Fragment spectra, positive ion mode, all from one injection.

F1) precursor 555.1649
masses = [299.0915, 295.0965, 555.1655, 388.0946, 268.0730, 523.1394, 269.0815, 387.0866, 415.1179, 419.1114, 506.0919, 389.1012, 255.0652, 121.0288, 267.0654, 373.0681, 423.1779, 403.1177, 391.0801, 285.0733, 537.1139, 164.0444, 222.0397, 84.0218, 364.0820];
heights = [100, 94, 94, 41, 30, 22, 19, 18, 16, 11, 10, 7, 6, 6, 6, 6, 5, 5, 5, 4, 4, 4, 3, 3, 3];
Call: Unassigned. RT = 10.0 min

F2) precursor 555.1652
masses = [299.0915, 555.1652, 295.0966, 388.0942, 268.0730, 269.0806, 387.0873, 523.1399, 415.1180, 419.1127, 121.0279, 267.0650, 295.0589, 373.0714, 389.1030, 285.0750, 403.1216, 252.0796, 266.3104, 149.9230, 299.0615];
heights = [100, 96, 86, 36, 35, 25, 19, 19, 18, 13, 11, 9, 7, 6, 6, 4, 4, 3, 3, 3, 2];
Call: Unknown. RT = 10.0 min

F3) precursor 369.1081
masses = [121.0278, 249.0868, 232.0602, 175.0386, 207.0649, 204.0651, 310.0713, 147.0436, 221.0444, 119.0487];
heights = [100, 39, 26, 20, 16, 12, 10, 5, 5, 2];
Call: C19H17N2O6+ fits the precursor and fragments; [M+H]+ of C19H16N2O6. Structure not assigned. RT = 10.1 min.
Peak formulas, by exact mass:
  m/z 121.0278 C7H5O2+
  m/z 147.0436 C9H7O2+
  m/z 175.0386 C10H7O3+
  m/z 204.0651 C11H10NO3+
  m/z 207.0649 C11H11O4+
  m/z 221.0444 C11H9O5+
  m/z 232.0602 C12H10NO4+
  m/z 249.0868 C12H13N2O4+

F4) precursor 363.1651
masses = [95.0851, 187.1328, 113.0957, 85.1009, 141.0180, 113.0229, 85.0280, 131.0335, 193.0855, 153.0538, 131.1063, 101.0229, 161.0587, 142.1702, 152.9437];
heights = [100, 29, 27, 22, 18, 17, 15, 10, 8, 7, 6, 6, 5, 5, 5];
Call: Ion formula C16H27O9+; adduct and structure open. RT = 10.1 min.
Peak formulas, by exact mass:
  m/z 85.0280 C4H5O2+
  m/z 85.1009 C6H13+
  m/z 95.0851 C7H11+
  m/z 101.0229 C4H5O3+
  m/z 113.0229 C5H5O3+
  m/z 113.0957 C7H13O+
  m/z 131.0335 C5H7O4+
  m/z 131.1063 C7H15O2+
  m/z 141.0180 C6H5O4+
  m/z 153.0538 C8H9O3+
  m/z 161.0587 C10H9O2+
  m/z 187.1328 C10H19O3+
  m/z 193.0855 C11H13O3+

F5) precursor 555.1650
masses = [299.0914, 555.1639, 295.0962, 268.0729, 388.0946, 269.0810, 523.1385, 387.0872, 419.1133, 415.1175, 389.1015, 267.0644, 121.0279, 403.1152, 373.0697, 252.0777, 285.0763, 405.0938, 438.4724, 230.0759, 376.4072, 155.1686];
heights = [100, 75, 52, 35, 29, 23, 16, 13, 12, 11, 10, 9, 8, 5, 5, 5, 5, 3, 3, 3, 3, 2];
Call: Formula C23H28FN4O9P ([M+H]+), rings plus double bonds: 12. No structure assigned. RT = 10.1 min.
Peak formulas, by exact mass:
  m/z 388.0946 C16H20FNO7P+
  m/z 523.1385 C22H25FN4O8P+ loss of CH4O
  m/z 555.1639 precursor

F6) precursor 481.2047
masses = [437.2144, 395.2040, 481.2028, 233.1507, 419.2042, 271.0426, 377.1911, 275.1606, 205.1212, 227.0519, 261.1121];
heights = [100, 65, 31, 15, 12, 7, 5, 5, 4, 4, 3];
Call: Likely formula C22H34O10 ([M+Na]+, ion C22H34NaO10+). RT = 10.1 min.
Peak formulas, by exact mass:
  m/z 233.1507 C13H22NaO2+
  m/z 271.0426 C9H12NaO8+
  m/z 275.1606 C15H24NaO3+
  m/z 395.2040 C19H32NaO7+ loss of C3H2O3
  m/z 437.2144 C21H34NaO8+ loss of CO2
  m/z 481.2028 precursor
Possible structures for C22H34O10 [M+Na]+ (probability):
  CC1=CC(=O)CC(C)(C)C1CCC(C)OC1OC(COC(=O)CC(=O)O)C(O)C(O)C1O, p=0.35
  other, p=0.65

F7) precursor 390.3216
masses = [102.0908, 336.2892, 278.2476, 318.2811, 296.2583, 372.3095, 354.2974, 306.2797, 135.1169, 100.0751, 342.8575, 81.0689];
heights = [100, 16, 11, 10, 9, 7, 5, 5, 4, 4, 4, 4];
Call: Likely formula C21H43NO5 ([M+H]+, ion C21H44NO5+). RT = 10.2 min.
Peak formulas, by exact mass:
  m/z 100.0751 C5H10NO+
  m/z 102.0908 C5H12NO+
  m/z 135.1169 C10H15+
  m/z 278.2476 C18H32NO+
  m/z 296.2583 C18H34NO2+ loss of C3H10O3
  m/z 336.2892 C21H38NO2+ loss of 3 H2O
  m/z 372.3095 C21H42NO4+ loss of H2O

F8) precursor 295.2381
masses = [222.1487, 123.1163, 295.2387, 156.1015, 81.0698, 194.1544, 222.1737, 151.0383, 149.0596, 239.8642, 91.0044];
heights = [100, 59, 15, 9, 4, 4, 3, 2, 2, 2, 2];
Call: Likely formula C17H30N2O2 ([M+H]+, ion C17H31N2O2+). RT = 10.2 min.
Peak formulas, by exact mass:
  m/z 81.0698 C6H9+
  m/z 123.1163 C9H15+
  m/z 156.1015 C8H14NO2+
  m/z 222.1487 C13H20NO2+ loss of C4H11N
  m/z 295.2387 precursor
Possible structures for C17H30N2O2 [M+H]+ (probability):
  CC1(C)CC(N2C(=O)CC(C(C)(C)C)C2=O)CC(C)(C)N1, p=0.07
  CCC(C)C1CC(=O)N(C2CC(C)(C)NC(C)(C)C2)C1=O, p=0.05
  CCCCC1CC(=O)N(C2CC(C)(C)NC(C)(C)C2)C1=O, p=0.04
  CC(C)CC1CC(=O)N(C2CC(C)(C)NC(C)(C)C2)C1=O, p=0.03
  other, p=0.81

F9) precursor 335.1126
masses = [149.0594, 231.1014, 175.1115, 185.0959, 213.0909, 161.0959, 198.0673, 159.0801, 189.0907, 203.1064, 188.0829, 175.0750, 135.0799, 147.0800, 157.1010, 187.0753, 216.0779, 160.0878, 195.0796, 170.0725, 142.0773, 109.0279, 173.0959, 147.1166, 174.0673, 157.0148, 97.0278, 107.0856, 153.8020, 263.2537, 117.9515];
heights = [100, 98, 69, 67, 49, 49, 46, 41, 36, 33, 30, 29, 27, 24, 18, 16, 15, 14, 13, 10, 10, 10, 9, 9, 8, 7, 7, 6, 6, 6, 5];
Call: Likely formula C17H18O7 ([M+H]+, ion C17H19O7+). RT = 10.2 min.
Peak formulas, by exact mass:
  m/z 97.0278 C5H5O2+
  m/z 107.0856 C8H11+
  m/z 109.0279 C6H5O2+
  m/z 135.0799 C9H11O+
  m/z 142.0773 C11H10+•
  m/z 147.0800 C10H11O+
  m/z 147.1166 C11H15+
  m/z 149.0594 C9H9O2+
  m/z 157.1010 C12H13+
  m/z 159.0801 C11H11O+
  m/z 160.0878 C11H12O+•
  m/z 161.0959 C11H13O+
  m/z 170.0725 C12H10O+•
  m/z 173.0959 C12H13O+
  m/z 175.0750 C11H11O2+
  m/z 175.1115 C12H15O+
  m/z 185.0959 C13H13O+
  m/z 187.0753 C12H11O2+
  m/z 188.0829 C12H12O2+•
  m/z 189.0907 C12H13O2+
  m/z 195.0796 C14H11O+
  m/z 198.0673 C13H10O2+•
  m/z 203.1064 C13H15O2+
  m/z 213.0909 C14H13O2+
  m/z 216.0779 C13H12O3+•
  m/z 231.1014 C14H15O3+

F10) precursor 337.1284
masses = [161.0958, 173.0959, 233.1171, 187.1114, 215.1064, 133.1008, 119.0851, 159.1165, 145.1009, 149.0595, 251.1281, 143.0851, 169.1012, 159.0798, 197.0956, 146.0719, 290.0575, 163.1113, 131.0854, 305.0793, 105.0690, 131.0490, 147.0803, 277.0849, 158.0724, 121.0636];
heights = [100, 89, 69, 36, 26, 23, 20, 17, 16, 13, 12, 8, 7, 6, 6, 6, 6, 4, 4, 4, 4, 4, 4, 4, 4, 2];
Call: Likely formula C17H20O7 ([M+H]+, ion C17H21O7+). RT = 10.2 min.
Peak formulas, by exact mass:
  m/z 105.0690 C8H9+
  m/z 119.0851 C9H11+
  m/z 131.0490 C9H7O+
  m/z 131.0854 C10H11+
  m/z 133.1008 C10H13+
  m/z 143.0851 C11H11+
  m/z 145.1009 C11H13+
  m/z 147.0803 C10H11O+
  m/z 149.0595 C9H9O2+
  m/z 159.0798 C11H11O+
  m/z 159.1165 C12H15+
  m/z 161.0958 C11H13O+
  m/z 163.1113 C11H15O+
  m/z 169.1012 C13H13+
  m/z 173.0959 C12H13O+
  m/z 187.1114 C13H15O+
  m/z 197.0956 C14H13O+
  m/z 215.1064 C14H15O2+
  m/z 233.1171 C14H17O3+

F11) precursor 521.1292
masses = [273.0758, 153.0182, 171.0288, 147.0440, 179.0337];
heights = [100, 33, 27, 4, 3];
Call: Ion formula C24H25O13+; adduct and structure open. Class: Flavonoids. RT = 10.2 min.
Peak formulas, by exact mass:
  m/z 147.0440 C9H7O2+
  m/z 153.0182 C7H5O4+
  m/z 171.0288 C7H7O5+
  m/z 273.0758 C15H13O5+

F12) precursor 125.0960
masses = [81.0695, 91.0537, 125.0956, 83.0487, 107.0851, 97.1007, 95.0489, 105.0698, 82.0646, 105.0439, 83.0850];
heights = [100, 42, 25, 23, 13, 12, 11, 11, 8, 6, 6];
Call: Ion formula C8H13O+; adduct and structure open. RT = 10.3 min.
Peak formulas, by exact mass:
  m/z 81.0695 C6H9+ loss of C2H4O
  m/z 83.0487 C5H7O+ loss of C3H6
  m/z 83.0850 C6H11+ loss of C2H2O
  m/z 91.0537 C7H7+ loss of CH6O
  m/z 95.0489 C6H7O+ loss of C2H6
  m/z 97.1007 C7H13+ loss of CO
  m/z 107.0851 C8H11+ loss of H2O
  m/z 125.0956 precursor

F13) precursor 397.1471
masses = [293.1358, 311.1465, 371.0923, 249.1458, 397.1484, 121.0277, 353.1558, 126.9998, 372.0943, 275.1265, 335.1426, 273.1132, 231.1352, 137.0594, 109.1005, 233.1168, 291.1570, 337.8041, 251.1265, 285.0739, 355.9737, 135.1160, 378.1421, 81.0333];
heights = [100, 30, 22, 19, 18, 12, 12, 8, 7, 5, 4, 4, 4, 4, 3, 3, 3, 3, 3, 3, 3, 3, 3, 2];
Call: Ion formula C17H26NaO9+; adduct and structure open. May be an in-source fragment. RT = 10.3 min.
Peak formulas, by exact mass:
  m/z 121.0277 C7H5O2+
  m/z 126.9998 C3H4NaO4+
  m/z 137.0594 C8H9O2+
  m/z 231.1352 C13H20NaO2+
  m/z 249.1458 C13H22NaO3+
  m/z 275.1265 C16H19O4+
  m/z 293.1358 C14H22NaO5+
  m/z 311.1465 C14H24NaO6+ loss of C3H2O3
  m/z 353.1558 C16H26NaO7+ loss of CO2
  m/z 397.1484 precursor

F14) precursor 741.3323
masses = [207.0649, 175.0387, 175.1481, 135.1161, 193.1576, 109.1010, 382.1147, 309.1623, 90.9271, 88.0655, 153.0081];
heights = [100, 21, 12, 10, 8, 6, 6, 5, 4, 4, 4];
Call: Ion formula C36H53O16+; adduct and structure open. RT = 10.3 min.
Peak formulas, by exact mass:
  m/z 109.1010 C8H13+
  m/z 135.1161 C10H15+
  m/z 175.0387 C10H7O3+
  m/z 175.1481 C13H19+
  m/z 193.1576 C13H21O+
  m/z 207.0649 C11H11O4+
  m/z 309.1623 C24H21+

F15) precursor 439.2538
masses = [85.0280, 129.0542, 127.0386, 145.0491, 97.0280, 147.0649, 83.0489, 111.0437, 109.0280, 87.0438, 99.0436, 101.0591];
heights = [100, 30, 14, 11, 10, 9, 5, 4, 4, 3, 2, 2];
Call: Likely formula C20H38O10 ([M+H]+, ion C20H39O10+). Class: Fatty Acyls. RT = 10.3 min.
Peak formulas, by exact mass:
  m/z 83.0489 C5H7O+
  m/z 85.0280 C4H5O2+
  m/z 97.0280 C5H5O2+
  m/z 127.0386 C6H7O3+
  m/z 129.0542 C6H9O3+
  m/z 145.0491 C6H9O4+
  m/z 147.0649 C6H11O4+
Possible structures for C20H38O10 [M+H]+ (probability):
  CCCCCCCCOC1OC(CO)C(O)C(O)C1OC1OC(C)C(O)C(O)C1O, p=0.11
  CCCCCCCCOC1OC(CO)C(OC2OC(C)C(O)C(O)C2O)C(O)C1O, p=0.04
  CCCCCCCCOC1OC(COC2OC(C)C(O)C(O)C2O)C(O)C(O)C1O, p=0.04
  CCCCCCCCOC1OC(CO)C(O)C(OC2OC(C)C(O)C(O)C2O)C1O, p=0.03
  other, p=0.78

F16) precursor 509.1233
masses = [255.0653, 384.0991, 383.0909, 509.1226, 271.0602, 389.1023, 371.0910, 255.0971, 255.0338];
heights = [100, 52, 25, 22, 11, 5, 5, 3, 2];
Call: No annotation. RT = 10.3 min

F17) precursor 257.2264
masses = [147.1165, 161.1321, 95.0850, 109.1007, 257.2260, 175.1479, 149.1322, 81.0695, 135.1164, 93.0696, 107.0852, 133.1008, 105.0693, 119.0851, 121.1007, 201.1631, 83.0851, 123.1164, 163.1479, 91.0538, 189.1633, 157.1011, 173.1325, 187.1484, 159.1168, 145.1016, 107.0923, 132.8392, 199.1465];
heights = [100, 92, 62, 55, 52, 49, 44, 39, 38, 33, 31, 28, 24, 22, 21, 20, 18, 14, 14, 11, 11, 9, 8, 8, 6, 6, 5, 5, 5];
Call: Ion formula C19H29+; adduct and structure open. RT = 10.4 min.
Peak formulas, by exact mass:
  m/z 81.0695 C6H9+
  m/z 83.0851 C6H11+
  m/z 91.0538 C7H7+
  m/z 93.0696 C7H9+
  m/z 95.0850 C7H11+
  m/z 105.0693 C8H9+
  m/z 107.0852 C8H11+
  m/z 109.1007 C8H13+
  m/z 119.0851 C9H11+
  m/z 121.1007 C9H13+
  m/z 123.1164 C9H15+
  m/z 133.1008 C10H13+
  m/z 135.1164 C10H15+
  m/z 145.1016 C11H13+
  m/z 147.1165 C11H15+
  m/z 149.1322 C11H17+
  m/z 157.1011 C12H13+
  m/z 159.1168 C12H15+ loss of C7H14
  m/z 161.1321 C12H17+ loss of C7H12
  m/z 163.1479 C12H19+ loss of C7H10
  m/z 173.1325 C13H17+ loss of C6H12
  m/z 175.1479 C13H19+ loss of C6H10
  m/z 187.1484 C14H19+ loss of C5H10
  m/z 189.1633 C14H21+ loss of C5H8
  m/z 201.1631 C15H21+ loss of C4H8
  m/z 257.2260 precursor
Possible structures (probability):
  Androstane-3,17-diol, CC12CCC3C(CCC4CC(O)CCC43C)C1CCC2O as [M+H-2H2O]+, p=0.11
  CC12CCCC1C1CC=C3CC(O)CCC3(C)C1CC2 as [M+H-H2O]+, p=0.09
  CC12CCCC=C1CCC1C2CCC2(C)C(O)CCC12 as [M+H-H2O]+, p=0.09
  other, p=0.71

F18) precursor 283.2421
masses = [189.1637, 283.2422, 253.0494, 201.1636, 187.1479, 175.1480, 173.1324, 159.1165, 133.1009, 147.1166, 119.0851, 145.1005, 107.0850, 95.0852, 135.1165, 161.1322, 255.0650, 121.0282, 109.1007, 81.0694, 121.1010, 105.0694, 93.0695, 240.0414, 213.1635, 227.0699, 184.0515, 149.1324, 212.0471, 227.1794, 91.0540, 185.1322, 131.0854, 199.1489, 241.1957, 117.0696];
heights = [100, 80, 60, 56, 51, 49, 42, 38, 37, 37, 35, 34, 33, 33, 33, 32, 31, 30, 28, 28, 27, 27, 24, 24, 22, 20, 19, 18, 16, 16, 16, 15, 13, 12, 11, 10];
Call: Ion formula C21H31+; adduct and structure open. RT = 10.4 min.
Peak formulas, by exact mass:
  m/z 81.0694 C6H9+
  m/z 91.0540 C7H7+
  m/z 93.0695 C7H9+
  m/z 95.0852 C7H11+
  m/z 105.0694 C8H9+
  m/z 107.0850 C8H11+
  m/z 109.1007 C8H13+
  m/z 117.0696 C9H9+
  m/z 119.0851 C9H11+
  m/z 121.1010 C9H13+
  m/z 131.0854 C10H11+
  m/z 133.1009 C10H13+
  m/z 135.1165 C10H15+
  m/z 145.1005 C11H13+
  m/z 147.1166 C11H15+
  m/z 149.1324 C11H17+
  m/z 159.1165 C12H15+
  m/z 161.1322 C12H17+
  m/z 173.1324 C13H17+
  m/z 175.1480 C13H19+
  m/z 185.1322 C14H17+ loss of C7H14
  m/z 187.1479 C14H19+ loss of C7H12
  m/z 189.1637 C14H21+ loss of C7H10
  m/z 201.1636 C15H21+ loss of C6H10
  m/z 213.1635 C16H21+ loss of C5H10
  m/z 227.1794 C17H23+ loss of C4H8
  m/z 283.2422 precursor
Possible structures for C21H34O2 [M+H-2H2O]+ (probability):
  C=CC1CCC2C3C(O)CC4CC(O)CCC4(C)C3CCC12C, p=0.08
  C=CC1CCC2C3CCC4CC(O)CCC4(C)C3CC(O)C12C, p=0.08
  other, p=0.84

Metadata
Sample origin: Sorghum bicolor
Acquired on: Orbitrap Fusion
This injection: strain: accession PI56; material: root; method: HSS T3 reversed-phase LC, positive ESI, Orbitrap Fusion
Title: Sorghum Root Metabolomics
Keywords: Sorghum, root, plant
